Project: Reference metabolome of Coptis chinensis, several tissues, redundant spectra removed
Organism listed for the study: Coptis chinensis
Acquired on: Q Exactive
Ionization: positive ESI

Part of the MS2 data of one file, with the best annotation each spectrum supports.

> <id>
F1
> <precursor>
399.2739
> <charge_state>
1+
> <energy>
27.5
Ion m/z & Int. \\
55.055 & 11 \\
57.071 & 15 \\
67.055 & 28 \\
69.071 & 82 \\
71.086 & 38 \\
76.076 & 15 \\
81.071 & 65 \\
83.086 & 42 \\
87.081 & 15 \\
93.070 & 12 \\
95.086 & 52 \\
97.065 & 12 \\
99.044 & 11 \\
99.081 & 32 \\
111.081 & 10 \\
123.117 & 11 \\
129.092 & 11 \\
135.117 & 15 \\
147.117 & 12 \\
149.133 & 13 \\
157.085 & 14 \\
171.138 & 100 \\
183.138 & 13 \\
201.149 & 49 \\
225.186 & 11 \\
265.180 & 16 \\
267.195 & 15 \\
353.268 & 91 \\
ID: Composition C22H39O6+; not identified further.
Annotated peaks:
55.055 = C4H7+
57.071 = C4H9+
67.055 = C5H7+
69.071 = C5H9+
71.086 = C5H11+
81.071 = C6H9+
83.086 = C6H11+
87.081 = C5H11O+
93.070 = C7H9+
95.086 = C7H11+
97.065 = C6H9O+
99.044 = C5H7O2+
99.081 = C6H11O+
111.081 = C7H11O+
123.117 = C9H15+
129.092 = C7H13O2+
135.117 = C10H15+
147.117 = C11H15+
149.133 = C11H17+
157.085 = C8H13O3+
171.138 = C10H19O2+
183.138 = C11H19O2+
201.149 = C11H21O3+
225.186 = C14H25O2+
265.180 = C16H25O3+
267.195 = C16H27O3+
353.268 = C21H37O4+ loss of CH2O2

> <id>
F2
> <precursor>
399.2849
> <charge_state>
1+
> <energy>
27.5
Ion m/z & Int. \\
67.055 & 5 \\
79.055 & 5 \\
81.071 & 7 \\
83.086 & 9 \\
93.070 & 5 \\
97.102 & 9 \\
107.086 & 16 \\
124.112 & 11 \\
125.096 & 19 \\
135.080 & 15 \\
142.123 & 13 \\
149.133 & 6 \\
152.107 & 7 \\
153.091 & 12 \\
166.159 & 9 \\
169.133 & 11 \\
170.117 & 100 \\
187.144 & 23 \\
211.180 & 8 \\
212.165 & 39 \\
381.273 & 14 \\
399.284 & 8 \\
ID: Ion C21H39N2O5+, likely [M+H]+ of C21H38N2O5; structure open.
Chance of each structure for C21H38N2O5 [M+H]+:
NC(=O)CCCCCCCC(=O)NC(=O)CCCCCCCCCCC(=O)O (in silico): 11%
other: 89%
Annotated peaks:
67.055 = C5H7+
79.055 = C6H7+
81.071 = C6H9+
83.086 = C6H11+
93.070 = C7H9+
97.102 = C7H13+
107.086 = C8H11+
124.112 = C8H14N+
125.096 = C8H13O+
135.080 = C9H11O+
142.123 = C8H16NO+
149.133 = C11H17+
152.107 = C9H14NO+
153.091 = C9H13O2+
166.159 = C11H20N+
169.133 = C9H17N2O+
170.117 = C9H16NO2+
187.144 = C9H19N2O2+
211.180 = C12H23N2O+
212.165 = C12H22NO2+
399.284 = C21H39N2O5+ precursor

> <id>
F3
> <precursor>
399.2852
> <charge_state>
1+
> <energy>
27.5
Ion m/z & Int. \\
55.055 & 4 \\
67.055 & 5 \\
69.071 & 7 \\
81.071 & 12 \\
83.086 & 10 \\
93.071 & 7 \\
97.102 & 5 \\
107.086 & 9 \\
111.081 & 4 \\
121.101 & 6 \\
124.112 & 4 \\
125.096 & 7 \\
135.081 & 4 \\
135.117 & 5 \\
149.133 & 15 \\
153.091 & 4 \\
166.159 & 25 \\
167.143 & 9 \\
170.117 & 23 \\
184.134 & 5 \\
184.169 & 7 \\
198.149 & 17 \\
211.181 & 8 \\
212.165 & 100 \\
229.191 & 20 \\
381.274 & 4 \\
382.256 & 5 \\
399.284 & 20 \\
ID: Best ion formula, uncertain: C21H39N2O5+.
Annotated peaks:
55.055 = C4H7+
67.055 = C5H7+
69.071 = C5H9+
81.071 = C6H9+
83.086 = C6H11+
93.071 = C7H9+
97.102 = C7H13+
107.086 = C8H11+
121.101 = C9H13+
124.112 = C8H14N+
125.096 = C8H13O+
135.081 = C9H11O+
135.117 = C10H15+
149.133 = C11H17+
153.091 = C9H13O2+
166.159 = C11H20N+
167.143 = C11H19O+
170.117 = C9H16NO2+
184.134 = C10H18NO2+
184.169 = C11H22NO+
198.149 = C11H20NO2+
211.181 = C12H23N2O+
212.165 = C12H22NO2+
229.191 = C12H25N2O2+
381.274 = C21H37N2O4+ loss of H2O
399.284 = C21H39N2O5+ precursor

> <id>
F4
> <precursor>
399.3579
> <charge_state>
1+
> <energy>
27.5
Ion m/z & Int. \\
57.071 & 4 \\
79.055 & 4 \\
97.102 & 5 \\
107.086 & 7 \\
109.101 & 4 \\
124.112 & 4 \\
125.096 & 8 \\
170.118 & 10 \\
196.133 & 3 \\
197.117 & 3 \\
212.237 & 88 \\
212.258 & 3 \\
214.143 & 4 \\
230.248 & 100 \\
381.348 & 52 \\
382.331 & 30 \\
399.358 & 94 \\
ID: Ion C23H47N2O3+, likely [M+H]+ of C23H46N2O3; structure open. Likely class: Fatty Acyls.
Chance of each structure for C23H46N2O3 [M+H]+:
CCCCCCCCCCCCN(CCO)C(=O)CCCCCCCC(N)=O (in silico): 12%
other: 88%
Annotated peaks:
97.102 = C7H13+
107.086 = C8H11+
109.101 = C8H13+
124.112 = C8H14N+
125.096 = C8H13O+
170.118 = C9H16NO2+
212.237 = C14H30N+
230.248 = C14H32NO+
381.348 = C23H45N2O2+ loss of H2O
382.331 = C23H44NO3+ loss of NH3
399.358 = C23H47N2O3+ precursor

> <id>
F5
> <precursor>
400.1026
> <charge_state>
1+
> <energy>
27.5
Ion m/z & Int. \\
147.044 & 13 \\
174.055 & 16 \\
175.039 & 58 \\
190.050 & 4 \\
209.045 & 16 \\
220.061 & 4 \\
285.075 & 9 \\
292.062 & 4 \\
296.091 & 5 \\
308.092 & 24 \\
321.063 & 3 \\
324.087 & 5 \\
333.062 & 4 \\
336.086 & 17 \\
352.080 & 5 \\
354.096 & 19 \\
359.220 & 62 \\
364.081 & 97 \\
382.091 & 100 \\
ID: Ion C20H18NO8+, likely [M+H]+ of C20H17NO8; structure open.
Chance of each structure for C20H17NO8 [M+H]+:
COc1ccc2c(c1OC)C(=O)N1CC(O)c3cc4c(cc3C1(O)C2=O)OCO4 (in silico): 13%
other: 87%
Annotated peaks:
147.044 = C9H7O2+
174.055 = C10H8NO2+
175.039 = C10H7O3+
190.050 = C10H8NO3+
209.045 = C10H9O5+
285.075 = C16H13O5+
296.091 = C17H14NO4+
308.092 = C18H14NO4+ loss of C2H4O4
324.087 = C18H14NO5+ loss of C2H4O3
336.086 = C19H14NO5+ loss of CH2O2 + H2O
352.080 = C19H14NO6+ loss of CH4O2
364.081 = C20H14NO6+ loss of 2 H2O
382.091 = C20H16NO7+ loss of H2O

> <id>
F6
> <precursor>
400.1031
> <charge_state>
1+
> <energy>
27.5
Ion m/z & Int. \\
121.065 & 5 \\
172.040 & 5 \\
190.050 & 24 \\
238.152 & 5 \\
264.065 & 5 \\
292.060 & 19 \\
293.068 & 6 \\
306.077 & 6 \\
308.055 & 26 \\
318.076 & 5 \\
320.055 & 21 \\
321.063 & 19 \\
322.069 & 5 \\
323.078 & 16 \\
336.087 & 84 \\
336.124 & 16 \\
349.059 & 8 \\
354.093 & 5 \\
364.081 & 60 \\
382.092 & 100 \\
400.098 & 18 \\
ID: Composition C20H18NO8+; not identified further.
Annotated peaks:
121.065 = C8H9O+
172.040 = C10H6NO2+
190.050 = C10H8NO3+
264.065 = C16H10NO3+
292.060 = C17H10NO4+
306.077 = C18H12NO4+ loss of C2H6O4
308.055 = C17H10NO5+ loss of C3H8O3
318.076 = C19H12NO4+ loss of CH6O4
320.055 = C18H10NO5+ loss of C2H8O3
321.063 = C18H11NO5+•
323.078 = C15H15O8+ loss of C5H3N
336.087 = C19H14NO5+ loss of CH2O2 + H2O
364.081 = C20H14NO6+ loss of 2 H2O
382.092 = C20H16NO7+ loss of H2O

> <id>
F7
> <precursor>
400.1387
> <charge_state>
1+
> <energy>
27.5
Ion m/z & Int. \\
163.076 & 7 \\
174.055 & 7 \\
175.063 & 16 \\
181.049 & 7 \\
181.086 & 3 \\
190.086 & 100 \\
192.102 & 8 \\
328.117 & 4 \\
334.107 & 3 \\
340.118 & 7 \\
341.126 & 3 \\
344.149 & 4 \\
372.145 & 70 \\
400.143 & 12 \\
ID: Best ion formula, uncertain: C21H22NO7+.
Annotated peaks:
163.076 = C10H11O2+
174.055 = C10H8NO2+
175.063 = C10H9NO2+•
181.049 = C9H9O4+
190.086 = C11H12NO2+
192.102 = C11H14NO2+
340.118 = C19H18NO5+ loss of C2H4O2
344.149 = C19H22NO5+ loss of C2O2
372.145 = C20H22NO6+ loss of CO
400.143 = C21H22NO7+ precursor

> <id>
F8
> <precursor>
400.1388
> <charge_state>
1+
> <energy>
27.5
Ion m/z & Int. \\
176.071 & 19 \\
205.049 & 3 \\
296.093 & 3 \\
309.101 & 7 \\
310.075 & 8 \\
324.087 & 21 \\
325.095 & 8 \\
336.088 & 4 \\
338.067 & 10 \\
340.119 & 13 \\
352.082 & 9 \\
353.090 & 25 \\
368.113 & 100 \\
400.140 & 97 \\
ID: Ion C21H22NO7+, likely [M+H]+ of C21H21NO7; structure open.
Annotated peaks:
176.071 = C10H10NO2+
324.087 = C18H14NO5+ loss of C3H8O2
338.067 = C18H12NO6+ loss of C3H10O
340.119 = C19H18NO5+ loss of C2H4O2
352.082 = C19H14NO6+ loss of C2H8O
353.090 = C19H15NO6+•
368.113 = C20H18NO6+ loss of CH4O
400.140 = C21H22NO7+ precursor

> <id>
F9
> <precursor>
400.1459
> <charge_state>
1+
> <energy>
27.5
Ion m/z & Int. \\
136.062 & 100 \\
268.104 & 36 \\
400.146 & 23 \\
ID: Ion C15H22N5O8+, likely [M+H]+ of C15H21N5O8; structure open.
Chance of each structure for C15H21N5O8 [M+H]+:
OCC1OC(Nc2ncnc3c2ncn3C2OC(CO)C(O)C2O)C(O)C1O: 17%
Nc1ncnc2c1ncn2C1OC(COC2OC(CO)C(O)C2O)C(O)C1O: 4%
other: 79%
Annotated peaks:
136.062 = C5H6N5+
268.104 = C10H14N5O4+
400.146 = C15H22N5O8+ precursor

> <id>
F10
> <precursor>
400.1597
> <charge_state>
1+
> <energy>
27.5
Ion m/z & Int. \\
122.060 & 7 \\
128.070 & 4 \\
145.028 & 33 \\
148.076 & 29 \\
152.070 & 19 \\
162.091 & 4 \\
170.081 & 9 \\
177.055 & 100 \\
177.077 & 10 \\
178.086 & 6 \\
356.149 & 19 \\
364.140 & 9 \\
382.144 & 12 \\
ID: Ion C18H26NO9+, likely [M+H]+ of C18H25NO9; structure open.
Annotated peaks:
122.060 = C7H8NO+
145.028 = C9H5O2+
148.076 = C9H10NO+
152.070 = C8H10NO2+
162.091 = C10H12NO+
170.081 = C8H12NO3+
177.055 = C10H9O3+
178.086 = C10H12NO2+
364.140 = C18H22NO7+ loss of 2 H2O

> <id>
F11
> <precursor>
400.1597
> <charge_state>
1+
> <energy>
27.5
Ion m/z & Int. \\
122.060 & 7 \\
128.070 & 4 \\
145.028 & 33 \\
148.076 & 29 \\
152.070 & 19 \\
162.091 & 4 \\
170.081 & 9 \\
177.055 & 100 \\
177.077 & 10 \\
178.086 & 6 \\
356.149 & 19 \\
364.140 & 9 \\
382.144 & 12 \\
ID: Ion C18H26NO9+, likely [M+H]+ of C18H25NO9; structure open.
Annotated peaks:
122.060 = C7H8NO+
145.028 = C9H5O2+
148.076 = C9H10NO+
152.070 = C8H10NO2+
162.091 = C10H12NO+
170.081 = C8H12NO3+
177.055 = C10H9O3+
178.086 = C10H12NO2+
364.140 = C18H22NO7+ loss of 2 H2O

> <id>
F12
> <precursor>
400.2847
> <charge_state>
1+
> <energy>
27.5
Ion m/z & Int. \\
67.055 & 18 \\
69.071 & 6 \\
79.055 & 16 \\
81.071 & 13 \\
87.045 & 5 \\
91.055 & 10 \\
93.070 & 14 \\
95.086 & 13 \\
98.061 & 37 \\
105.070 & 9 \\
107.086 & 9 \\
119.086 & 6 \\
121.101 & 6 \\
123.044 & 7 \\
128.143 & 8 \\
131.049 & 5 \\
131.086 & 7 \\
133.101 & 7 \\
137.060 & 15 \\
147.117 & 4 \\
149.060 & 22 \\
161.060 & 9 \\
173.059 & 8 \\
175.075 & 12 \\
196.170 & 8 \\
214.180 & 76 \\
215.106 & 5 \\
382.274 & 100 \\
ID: Composition C25H38NO3+; not identified further.
Annotated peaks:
67.055 = C5H7+
69.071 = C5H9+
79.055 = C6H7+
81.071 = C6H9+
87.045 = C4H7O2+
91.055 = C7H7+
93.070 = C7H9+
95.086 = C7H11+
98.061 = C5H8NO+
105.070 = C8H9+
107.086 = C8H11+
119.086 = C9H11+
121.101 = C9H13+
123.044 = C7H7O2+
128.143 = C8H18N+
131.049 = C9H7O+
131.086 = C10H11+
133.101 = C10H13+
137.060 = C8H9O2+
149.060 = C9H9O2+
161.060 = C10H9O2+
173.059 = C11H9O2+
175.075 = C11H11O2+
196.170 = C12H22NO+
214.180 = C12H24NO2+
382.274 = C25H36NO2+ loss of H2O

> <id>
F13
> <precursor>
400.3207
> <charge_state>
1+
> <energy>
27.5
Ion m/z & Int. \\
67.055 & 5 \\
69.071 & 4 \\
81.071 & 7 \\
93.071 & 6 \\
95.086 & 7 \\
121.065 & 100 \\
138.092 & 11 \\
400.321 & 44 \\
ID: Ion C26H42NO2+, likely [M+H]+ of C26H41NO2; structure open. Likely class: Phenols.
Annotated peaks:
67.055 = C5H7+
81.071 = C6H9+
93.071 = C7H9+
95.086 = C7H11+
121.065 = C8H9O+
138.092 = C8H12NO+
400.321 = C26H42NO2+ precursor

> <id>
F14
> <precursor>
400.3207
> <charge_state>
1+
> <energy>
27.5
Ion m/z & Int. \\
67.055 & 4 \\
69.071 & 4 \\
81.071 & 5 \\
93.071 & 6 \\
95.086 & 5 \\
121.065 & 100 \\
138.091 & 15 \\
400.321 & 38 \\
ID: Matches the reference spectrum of FA 18:2 amide of tyramine: C26H41NO2, ion [M+H]+. The isomer *NCc1cccc(OC)c1 with * = one 18:2 acyl chain fits about as well. Compound class: N-acyl amide.
Annotated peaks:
81.071 = C6H9+
93.071 = C7H9+
95.086 = C7H11+
121.065 = C8H9O+
138.091 = C8H12NO+
400.321 = C26H42NO2+ precursor

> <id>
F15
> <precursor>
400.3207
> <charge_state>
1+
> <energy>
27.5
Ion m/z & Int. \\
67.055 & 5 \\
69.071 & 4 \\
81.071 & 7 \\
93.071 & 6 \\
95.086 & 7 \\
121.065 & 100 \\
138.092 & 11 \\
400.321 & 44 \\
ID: Ion C26H42NO2+, likely [M+H]+ of C26H41NO2; structure open.
Annotated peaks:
67.055 = C5H7+
81.071 = C6H9+
93.071 = C7H9+
95.086 = C7H11+
121.065 = C8H9O+
138.092 = C8H12NO+
400.321 = C26H42NO2+ precursor

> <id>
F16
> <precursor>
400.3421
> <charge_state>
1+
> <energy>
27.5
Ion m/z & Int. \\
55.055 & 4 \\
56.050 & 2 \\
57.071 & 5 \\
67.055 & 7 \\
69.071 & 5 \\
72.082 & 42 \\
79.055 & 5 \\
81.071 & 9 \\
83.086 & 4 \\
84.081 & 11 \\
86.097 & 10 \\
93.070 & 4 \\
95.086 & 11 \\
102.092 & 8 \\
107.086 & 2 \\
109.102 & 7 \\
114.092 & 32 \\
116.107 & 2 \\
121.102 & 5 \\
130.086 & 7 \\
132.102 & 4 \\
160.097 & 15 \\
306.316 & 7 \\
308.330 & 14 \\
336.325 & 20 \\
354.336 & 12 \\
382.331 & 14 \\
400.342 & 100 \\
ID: Composition C23H46NO4+; not identified further.
Annotated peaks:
55.055 = C4H7+
56.050 = C3H6N+
57.071 = C4H9+
67.055 = C5H7+
69.071 = C5H9+
72.082 = C4H10N+
79.055 = C6H7+
81.071 = C6H9+
83.086 = C6H11+
84.081 = C5H10N+
86.097 = C5H12N+
93.070 = C7H9+
95.086 = C7H11+
102.092 = C5H12NO+
107.086 = C8H11+
109.102 = C8H13+
114.092 = C6H12NO+
116.107 = C6H14NO+
121.102 = C9H13+
130.086 = C6H12NO2+
132.102 = C6H14NO2+
160.097 = C7H14NO3+
306.316 = C21H40N+ loss of C2H6O4
308.330 = C21H42N+ loss of C2H4O4
336.325 = C22H42NO+ loss of CH2O2 + H2O
354.336 = C22H44NO2+ loss of CH2O2
382.331 = C23H44NO3+ loss of H2O
400.342 = C23H46NO4+ precursor

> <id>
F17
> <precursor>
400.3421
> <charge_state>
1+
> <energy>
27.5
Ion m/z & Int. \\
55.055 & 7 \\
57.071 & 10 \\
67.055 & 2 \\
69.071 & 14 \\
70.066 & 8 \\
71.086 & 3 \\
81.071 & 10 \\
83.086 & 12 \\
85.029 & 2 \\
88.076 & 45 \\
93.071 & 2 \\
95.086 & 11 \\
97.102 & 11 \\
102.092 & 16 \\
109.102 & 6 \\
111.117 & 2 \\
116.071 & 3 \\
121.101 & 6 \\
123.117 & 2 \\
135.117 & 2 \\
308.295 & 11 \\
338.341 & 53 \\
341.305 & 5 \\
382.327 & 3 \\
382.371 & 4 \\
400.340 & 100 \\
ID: Composition C23H46NO4+; not identified further.
Annotated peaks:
55.055 = C4H7+
57.071 = C4H9+
69.071 = C5H9+
71.086 = C5H11+
81.071 = C6H9+
83.086 = C6H11+
95.086 = C7H11+
97.102 = C7H13+
109.102 = C8H13+
121.101 = C9H13+
308.295 = C20H38NO+ loss of C3H8O3
338.341 = C22H44NO+ loss of CH2O3
341.305 = C21H41O3+ loss of C2H5NO
400.340 = C23H46NO4+ precursor

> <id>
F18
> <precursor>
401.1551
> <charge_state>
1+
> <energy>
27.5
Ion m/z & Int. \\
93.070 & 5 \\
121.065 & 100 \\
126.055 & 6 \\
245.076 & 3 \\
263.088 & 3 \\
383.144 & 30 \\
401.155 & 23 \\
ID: C17H25N2O9+ fits the precursor and fragments; [M+H]+ of C17H24N2O9. Structure not assigned.
Annotated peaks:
93.070 = C7H9+
121.065 = C8H9O+
126.055 = C6H8NO2+
383.144 = C17H23N2O8+ loss of H2O
401.155 = C17H25N2O9+ precursor

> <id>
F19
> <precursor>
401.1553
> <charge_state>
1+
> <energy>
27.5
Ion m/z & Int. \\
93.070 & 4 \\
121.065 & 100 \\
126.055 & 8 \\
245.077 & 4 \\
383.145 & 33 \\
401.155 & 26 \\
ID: C17H25N2O9+ fits the precursor and fragments; [M+H]+ of C17H24N2O9. Structure not assigned.
Annotated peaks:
121.065 = C8H9O+
126.055 = C6H8NO2+
245.077 = C9H13N2O6+
383.145 = C17H23N2O8+ loss of H2O
401.155 = C17H25N2O9+ precursor

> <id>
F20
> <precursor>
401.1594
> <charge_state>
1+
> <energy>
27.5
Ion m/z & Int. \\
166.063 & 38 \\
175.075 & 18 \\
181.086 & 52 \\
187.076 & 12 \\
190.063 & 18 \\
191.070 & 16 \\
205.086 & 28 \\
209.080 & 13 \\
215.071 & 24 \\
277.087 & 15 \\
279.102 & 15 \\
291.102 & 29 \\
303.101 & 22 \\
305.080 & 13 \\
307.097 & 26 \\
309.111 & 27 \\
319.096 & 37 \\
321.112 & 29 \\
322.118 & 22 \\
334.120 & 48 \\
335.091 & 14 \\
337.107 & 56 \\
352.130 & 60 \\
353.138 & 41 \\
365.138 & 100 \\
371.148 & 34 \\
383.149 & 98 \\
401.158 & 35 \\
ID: Composition C22H25O7+; not identified further.
Annotated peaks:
166.063 = C9H10O3+•
175.075 = C11H11O2+
181.086 = C10H13O3+
187.076 = C12H11O2+
190.063 = C11H10O3+•
191.070 = C11H11O3+
205.086 = C12H13O3+
209.080 = C11H13O4+
215.071 = C13H11O3+
279.102 = C18H15O3+
291.102 = C19H15O3+
303.101 = C20H15O3+ loss of C2H10O4
305.080 = C19H13O4+ loss of C3H12O3
307.097 = C19H15O4+ loss of C3H10O3
309.111 = C19H17O4+ loss of C3H8O3
319.096 = C20H15O4+ loss of C2H10O3
321.112 = C20H17O4+ loss of C2H8O3
334.120 = C21H18O4+•
335.091 = C20H15O5+ loss of C2H10O2
337.107 = C20H17O5+ loss of C2H8O2
352.130 = C21H20O5+•
353.138 = C21H21O5+ loss of CH4O2
365.138 = C22H21O5+ loss of 2 H2O
371.148 = C21H23O6+ loss of CH2O
383.149 = C22H23O6+ loss of H2O
401.158 = C22H25O7+ precursor

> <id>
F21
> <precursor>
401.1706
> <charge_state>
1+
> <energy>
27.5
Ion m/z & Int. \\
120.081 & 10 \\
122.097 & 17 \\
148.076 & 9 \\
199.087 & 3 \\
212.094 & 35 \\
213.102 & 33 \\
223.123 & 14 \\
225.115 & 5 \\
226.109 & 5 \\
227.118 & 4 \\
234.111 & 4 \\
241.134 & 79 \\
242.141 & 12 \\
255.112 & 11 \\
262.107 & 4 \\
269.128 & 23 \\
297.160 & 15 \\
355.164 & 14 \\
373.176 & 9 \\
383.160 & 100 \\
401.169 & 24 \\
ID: Ion C21H25N2O6+, likely [M+H]+ of C21H24N2O6; structure open.
Annotated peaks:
120.081 = C8H10N+
122.097 = C8H12N+
148.076 = C9H10NO+
212.094 = C13H12N2O+•
213.102 = C13H13N2O+
223.123 = C15H15N2+
227.118 = C14H15N2O+
241.134 = C15H17N2O+
242.141 = C15H18N2O+•
255.112 = C15H15N2O2+
269.128 = C16H17N2O2+
297.160 = C18H21N2O2+
355.164 = C20H23N2O4+ loss of CH2O2
373.176 = C20H25N2O5+ loss of CO
383.160 = C21H23N2O5+ loss of H2O
401.169 = C21H25N2O6+ precursor

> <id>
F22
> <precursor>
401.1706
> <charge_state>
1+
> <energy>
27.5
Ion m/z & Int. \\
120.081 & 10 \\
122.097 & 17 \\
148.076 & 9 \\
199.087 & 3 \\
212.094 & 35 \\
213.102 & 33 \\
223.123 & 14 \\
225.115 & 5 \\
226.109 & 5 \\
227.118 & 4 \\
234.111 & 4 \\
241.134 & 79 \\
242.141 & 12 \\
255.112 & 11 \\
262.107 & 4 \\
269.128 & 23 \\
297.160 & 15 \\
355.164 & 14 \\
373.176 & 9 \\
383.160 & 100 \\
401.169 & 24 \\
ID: Ion C21H25N2O6+, likely [M+H]+ of C21H24N2O6; structure open.
Annotated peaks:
120.081 = C8H10N+
122.097 = C8H12N+
148.076 = C9H10NO+
212.094 = C13H12N2O+•
213.102 = C13H13N2O+
223.123 = C15H15N2+
227.118 = C14H15N2O+
241.134 = C15H17N2O+
242.141 = C15H18N2O+•
255.112 = C15H15N2O2+
269.128 = C16H17N2O2+
297.160 = C18H21N2O2+
355.164 = C20H23N2O4+ loss of CH2O2
373.176 = C20H25N2O5+ loss of CO
383.160 = C21H23N2O5+ loss of H2O
401.169 = C21H25N2O6+ precursor
